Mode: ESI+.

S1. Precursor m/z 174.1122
[56.965,0.229]
[70.065,0.139] [C4H8N+ loss of C4H8O3]
[72.081,0.199] [C4H10N+ loss of C4H6O3]
[84.081,0.235] [C5H10N+ loss of C3H6O3]
[84.960,0.351]
[86.060,0.106] [C4H8NO+ loss of C4H8O2]
[86.097,1.000] [C5H12N+ loss of C3H4O3]
[87.044,0.184] [C4H7O2+ loss of C4H9NO]
[88.076,0.152] [C4H10NO+ loss of C4H6O2]
[112.076,0.377] [C6H10NO+ loss of C2H6O2]
[114.091,0.163] [C6H12NO+ loss of C2H4O2]
[121.065,0.181] [C8H9O+ loss of 2 H2O + NH3]
[128.107,0.139] [C7H14NO+ loss of CH2O2]
[128.143,0.096]
[129.102,0.111]
[132.102,0.111] [C6H14NO2+ loss of C2H2O]
[156.102,0.147] [C8H14NO2+ loss of H2O]
[156.138,0.113]
-> Likely formula C8H15NO3 ([M+H]+, ion C8H16NO3+). Class: Carboxylic acids and derivatives. It comes off at 1.3 min.
Possible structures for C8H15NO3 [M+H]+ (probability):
  N-acetyl-l-leucine, CC(=O)NC(CC(C)C)C(=O)O, p=0.14
  N-Acetyl-allo-isoleucine, CCC(C)C(NC(C)=O)C(=O)O, p=0.09
  N-acetyl-d-norleucine, CCCCC(NC(C)=O)C(=O)O, p=0.08
  something else, p=0.69

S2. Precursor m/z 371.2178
[70.065,0.372] [C4H8N+]
[86.096,0.367] [C5H12N+]
[88.076,0.224] [C4H10NO+]
[88.112,0.247] [C5H14N+]
[89.060,0.777] [C4H9O2+]
[96.044,0.407] [C5H6NO+]
[116.071,0.171] [C5H10NO2+]
[129.102,0.319] [C6H13N2O+]
[133.086,0.452] [C6H13O3+]
[164.107,1.000] [C10H14NO+]
[168.102,0.198] [C9H14NO2+]
[194.118,0.313] [C11H16NO2+ loss of C7H15NO4]
[196.133,0.637] [C11H18NO2+ loss of C7H13NO4]
[210.112,0.260] [C11H16NO3+ loss of C7H15NO3]
[212.128,0.505] [C11H18NO3+ loss of C7H13NO3]
[323.196,0.992] [C17H27N2O4+ loss of CH4O2]
[353.207,0.320] [C18H29N2O5+ loss of H2O]
[371.218,0.333] [C18H31N2O6+ precursor]
-> Best ion formula, uncertain: C18H31N2O6+. It comes off at 1.4 min.

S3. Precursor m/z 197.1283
[70.065,0.089] [C4H8N+ loss of C6H9NO2]
[72.081,0.136] [C4H10N+ loss of C6H7NO2]
[84.015,0.055]
[84.081,0.106] [C5H10N+ loss of C5H7NO2]
[86.096,0.082] [C5H12N+ loss of C5H5NO2]
[111.092,0.045] [C6H11N2+ loss of C4H6O2]
[112.076,0.064] [C6H10NO+ loss of C4H7NO]
[120.081,0.125] [C8H10N+ loss of C2H7NO2]
[123.092,0.337] [C7H11N2+ loss of C3H6O2]
[136.099,0.078]
[137.107,0.038]
[153.102,0.053] [C8H13N2O+ loss of C2H4O]
[161.107,0.293] [C10H13N2+ loss of 2 H2O]
[169.133,0.044] [C9H17N2O+ loss of CO]
[174.984,0.078]
[179.118,1.000] [C10H15N2O+ loss of H2O]
[180.121,0.060]
[197.128,0.812] [C10H17N2O2+ precursor]
-> Ion formula C10H17N2O2+; adduct and structure open. It comes off at 1.4 min.

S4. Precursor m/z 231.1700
[55.055,0.054] [C4H7+ loss of C7H16N2O3]
[56.965,0.066]
[69.070,0.045]
[70.065,0.056] [C4H8N+ loss of C7H15NO3]
[72.081,1.000] [C4H10N+ loss of C7H13NO3]
[75.044,0.026]
[81.034,0.093]
[82.065,0.038]
[84.081,0.108] [C5H10N+ loss of C6H13NO3]
[86.096,0.772] [C5H12N+ loss of C6H11NO3]
[87.100,0.027]
[129.102,0.040] [C6H13N2O+ loss of C5H10O2]
[130.065,0.108]
[132.102,0.063] [C6H14NO2+ loss of C5H9NO]
[189.043,0.044]
[203.022,0.041]
[207.054,0.031]
[231.171,0.053] [C11H23N2O3+ precursor]
-> Formula C11H22N2O3, ion [M+H]+. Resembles ValylIsoleucine (CCC(C)C(NC(=O)C(N)C(C)C)C(=O)O) but not peak for peak; possibly an isomer. Class: Organic acids and derivatives > Carboxylic acids and derivatives. It comes off at 1.4 min.

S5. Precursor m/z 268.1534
[70.065,0.083] [C4H8N+ loss of C10H14O4]
[72.081,0.075] [C4H10N+ loss of C10H12O4]
[84.081,0.048] [C5H10N+ loss of C9H12O4]
[86.097,0.061] [C5H12N+ loss of C9H10O4]
[105.070,0.386] [C8H9+ loss of C6H13NO4]
[110.071,0.097]
[113.964,0.029]
[116.071,0.044] [C5H10NO2+ loss of C9H12O2]
[120.081,0.089] [C8H10N+ loss of C6H12O4]
[129.102,0.025]
[134.096,0.156] [C9H12N+ loss of C5H10O4]
[156.077,0.038]
[176.107,0.025]
[192.102,0.026]
[222.160,0.039]
[232.133,0.053] [C14H18NO2+ loss of 2 H2O]
[250.144,1.000] [C14H20NO3+ loss of H2O]
[251.147,0.076]
-> Ion formula C14H22NO4+; adduct and structure open. It comes off at 1.5 min.

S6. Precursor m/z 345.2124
[62.060,0.129] [C2H8NO+]
[70.065,0.267] [C4H8N+]
[72.081,0.301] [C4H10N+]
[84.081,0.124] [C5H10N+]
[85.029,0.133] [C4H5O2+]
[86.097,1.000] [C5H12N+]
[89.060,0.609] [C4H9O2+]
[116.071,0.353] [C5H10NO2+]
[129.102,0.129] [C6H13N2O+]
[133.086,0.349] [C6H13O3+]
[141.102,0.201] [C7H13N2O+]
[144.102,0.115] [C7H14NO2+]
[155.118,0.143] [C8H15N2O+ loss of C7H14N2O4]
[183.113,0.159] [C9H15N2O2+ loss of C6H14N2O3]
[186.124,0.362] [C8H16N3O2+ loss of C7H13NO3]
[200.139,0.603] [C9H18N3O2+ loss of C6H11NO3]
[201.123,0.332] [C9H17N2O3+ loss of C6H12N2O2]
[283.175,0.210]
-> Likely formula C15H28N4O5 ([M+H]+, ion C15H29N4O5+). It comes off at 1.5 min.

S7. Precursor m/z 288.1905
[70.065,0.284] [C4H8N+]
[72.081,0.408] [C4H10N+]
[75.056,0.081] [C2H7N2O+]
[86.096,0.623] [C5H12N+]
[116.071,0.190] [C5H10NO2+ loss of C8H16N2O2]
[118.086,0.056] [C5H12NO2+ loss of C8H14N2O2]
[120.081,0.076] [C8H10N+ loss of C5H16N2O4]
[128.107,0.076] [C7H14NO+ loss of C6H12N2O3]
[129.102,1.000] [C6H13N2O+ loss of C7H13NO3]
[130.123,0.077] [C7H16NO+ loss of C6H10N2O3]
[132.102,0.203] [C6H14NO2+ loss of C7H12N2O2]
[143.118,0.671] [C7H15N2O+ loss of C6H11NO3]
[157.097,0.229] [C7H13N2O2+ loss of C6H13NO2]
[171.113,0.128] [C8H15N2O2+ loss of C5H11NO2]
[175.119,0.084]
[208.068,0.338]
[217.073,0.232]
[229.074,0.058]
-> Likely formula C13H25N3O4 ([M+H]+, ion C13H26N3O4+). It comes off at 1.6 min.
Possible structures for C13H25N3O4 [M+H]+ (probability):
  Gly-Ile-Val, CCC(C)C(NC(=O)CN)C(=O)NC(C(=O)O)C(C)C, p=0.07
  Gly-Val-Ile, CCC(C)C(NC(=O)C(NC(=O)CN)C(C)C)C(=O)O, p=0.06
  something else, p=0.87

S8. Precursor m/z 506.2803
[70.065,0.034]
[72.081,0.047]
[86.096,0.052]
[87.044,0.032]
[89.060,1.000] [C4H9O2+]
[90.063,0.023]
[114.091,0.039]
[116.071,0.076]
[133.086,0.711] [C6H13O3+]
[134.089,0.023]
[177.112,0.181] [C8H17O4+]
[224.059,0.026]
[239.149,0.041] [C10H23O6+]
[283.174,0.034]
[327.201,0.552] [C14H31O8+ loss of C6H13NO5]
[328.205,0.042]
[339.124,0.034]
[344.155,0.035]
-> Likely formula C20H40O13 ([M+NH4]+, ion C20H44NO13+). Class: Organooxygen compounds. It comes off at 1.7 min.
Possible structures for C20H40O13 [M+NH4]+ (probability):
  OCCOCCOCCOCCOCCOCCOCCOC1OC(CO)C(O)C(O)C1O (in silico), p=0.20
  something else, p=0.80

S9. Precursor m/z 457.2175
[81.034,0.058] [C5H5O+]
[86.096,0.086] [C5H12N+]
[96.044,0.111] [C5H6NO+]
[107.049,0.102] [C7H7O+]
[121.065,0.124] [C8H9O+]
[136.076,0.525] [C8H10NO+]
[138.055,0.084] [C7H8NO2+]
[164.107,0.063] [C10H14NO+]
[187.075,0.146] [C12H11O2+]
[210.112,0.260] [C11H16NO3+]
[214.086,0.190] [C13H12NO2+]
[280.117,0.110] [C14H18NO5+ loss of C7H15NO4]
[295.164,0.134] [C15H23N2O4+ loss of C6H10O5]
[327.170,0.065] [C19H23N2O3+ loss of C2H10O6]
[373.176,1.000] [C20H25N2O5+ loss of CH8O4]
[374.179,0.105]
[403.186,0.158] [C21H27N2O6+ loss of 3 H2O]
[421.197,0.199] [C21H29N2O7+ loss of 2 H2O]
-> Likely formula C21H32N2O9 ([M+H]+, ion C21H33N2O9+). Class: Carboxylic acids and derivatives. It comes off at 1.7 min.

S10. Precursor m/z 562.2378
[70.065,0.284] [C4H8N+]
[116.071,0.138] [C5H10NO2+]
[138.053,0.203] [C5H9NNaO2+]
[213.123,0.404] [C10H17N2O3+]
[214.127,0.308]
[215.128,0.148]
[256.117,0.133] [C10H19NNaO5+]
[303.133,0.212] [C16H19N2O4+]
[304.114,0.153]
[320.109,0.136]
[345.142,0.195] [C16H22N2NaO5+]
[399.165,0.118] [C19H27O9+ loss of C6H10N3NaO]
[400.184,0.283] [C19H27N3NaO5+ loss of C6H10O5]
[441.175,0.111]
[442.194,0.431] [C21H29N3NaO6+ loss of C4H8O4]
[465.182,0.129]
[526.215,0.124]
[562.234,1.000] [C25H37N3NaO10+ precursor]
-> Likely formula C25H37N3O10 ([M+Na]+, ion C25H37N3NaO10+). Class: Carboxylic acids and derivatives. It comes off at 1.7 min.
Possible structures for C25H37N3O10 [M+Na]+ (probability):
  CC(C)C(NCC(=O)C(O)C(O)C(O)CO)C(=O)NC(Cc1ccc(O)cc1)C(=O)N1CCCC1C(=O)O (in silico), p=0.11
  something else, p=0.89

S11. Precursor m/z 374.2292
[70.065,0.147] [C4H8N+]
[72.081,0.110] [C4H10N+]
[84.081,0.089] [C5H10N+]
[86.096,0.821] [C5H12N+]
[89.060,0.201] [C4H9O2+]
[116.071,0.290] [C5H10NO2+]
[118.050,0.110] [C4H8NO3+]
[128.107,0.253] [C7H14NO+]
[133.086,0.107] [C6H13O3+]
[144.102,1.000] [C7H14NO2+]
[199.180,0.154] [C11H23N2O+ loss of C6H9NO5]
[231.134,0.196] [C10H19N2O4+ loss of C7H13NO2]
[236.047,0.154]
[245.052,0.472]
[245.091,0.157]
[254.098,0.189]
[257.186,0.221] [C13H25N2O3+ loss of C4H7NO3]
[266.057,0.207]
-> Likely formula C17H31N3O6 ([M+H]+, ion C17H32N3O6+). It comes off at 1.7 min.

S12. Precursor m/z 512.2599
[86.096,0.040] [C5H12N+]
[138.053,0.232] [C5H9NNaO2+]
[143.031,0.045] [C4H8NaO4+]
[150.089,0.049] [C7H13NNaO+]
[237.121,0.042] [C10H18N2NaO3+]
[253.152,0.139] [C11H22N2NaO3+]
[265.152,0.038] [C12H22N2NaO3+]
[270.131,0.154] [C11H21NNaO5+]
[295.162,0.194] [C13H24N2NaO4+]
[305.146,0.114] [C14H22N2NaO4+]
[349.183,0.224] [C14H30NaO8+ loss of C8H9N3O]
[350.208,0.191]
[362.205,0.051] [C17H29N3NaO4+ loss of C5H10O5]
[392.216,0.398] [C18H31N3NaO5+ loss of C4H8O4]
[415.205,0.092] [C17H32N2NaO8+ loss of C5H7NO]
[476.238,0.138]
[494.248,0.043] [C22H37N3NaO8+ loss of H2O]
[512.255,1.000] [C22H39N3NaO9+ precursor]
-> Likely formula C22H39N3O9 ([M+Na]+, ion C22H39N3NaO9+). Class: Carboxylic acids and derivatives. It comes off at 1.7 min.

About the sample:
Organism or sample type: Homo sapiens
Instrument: Q Exactive
Study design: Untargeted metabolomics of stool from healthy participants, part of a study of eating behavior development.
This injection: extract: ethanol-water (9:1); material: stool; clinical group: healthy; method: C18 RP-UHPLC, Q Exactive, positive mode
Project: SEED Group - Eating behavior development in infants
Keywords: Metabolomics
